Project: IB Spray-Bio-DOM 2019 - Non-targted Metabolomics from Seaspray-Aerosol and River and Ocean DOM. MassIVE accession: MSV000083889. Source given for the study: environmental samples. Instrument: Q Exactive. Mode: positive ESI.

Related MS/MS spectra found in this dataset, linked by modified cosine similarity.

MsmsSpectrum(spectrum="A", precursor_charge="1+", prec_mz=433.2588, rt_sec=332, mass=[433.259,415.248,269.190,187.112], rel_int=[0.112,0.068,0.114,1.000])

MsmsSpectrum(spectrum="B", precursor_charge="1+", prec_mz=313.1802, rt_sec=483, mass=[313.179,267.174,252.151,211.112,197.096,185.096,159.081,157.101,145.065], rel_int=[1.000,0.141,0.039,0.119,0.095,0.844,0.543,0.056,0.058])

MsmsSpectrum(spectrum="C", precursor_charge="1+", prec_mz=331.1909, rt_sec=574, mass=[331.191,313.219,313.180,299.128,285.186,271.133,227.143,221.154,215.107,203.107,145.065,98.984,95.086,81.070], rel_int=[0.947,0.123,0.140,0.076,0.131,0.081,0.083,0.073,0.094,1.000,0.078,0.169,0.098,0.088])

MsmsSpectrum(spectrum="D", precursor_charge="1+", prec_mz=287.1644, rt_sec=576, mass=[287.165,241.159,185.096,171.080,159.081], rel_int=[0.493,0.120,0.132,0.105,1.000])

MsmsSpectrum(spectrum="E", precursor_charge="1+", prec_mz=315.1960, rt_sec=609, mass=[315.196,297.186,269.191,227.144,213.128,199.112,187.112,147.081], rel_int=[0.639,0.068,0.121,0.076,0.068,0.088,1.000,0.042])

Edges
D to E: +28.032, +C2H4
E to C: +15.995, +O
E to A: +118.063, +C5H10O3
B to E: +2.016, +H2

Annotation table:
E: Tentative: 1,4a-dimethyl-9-oxo-7-propan-2-yl-3,4,10,10a-tetrahydro-2H-phenanthrene-1-carboxylic acid (C20H26O3, [M+H]+), CC(C)c1ccc2c(c1)C(=O)CC1C(C)(C(=O)O)CCCC21C, or a close isomer. Class: Lipids and lipid-like molecules / Prenol lipids.
D: Level 3: related to the [M+H]+ ion of 1,4a-dimethyl-9-oxo-7-propan-2-yl-3,4,10,10a-tetrahydro-2H-phenanthrene-1-carboxylic acid, CC(C)c1ccc2c(c1)C(=O)CC1C(C)(C(=O)O)CCCC21C, with -C2H4 (-28.0313 Da). 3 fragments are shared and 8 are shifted. That gives C18H22O3 ([M+H]+). The scaffold is a hypothesis.
C: Peaks explained: 313.180 C20H25O3+, 203.107 C13H15O2+. The ion is C20H27O4+. (p = 0.99)
A: Best ion formula, uncertain: C25H37O6+. (p = 0.71)
B: The ion is C20H25O3+. Class: Prenol lipids.
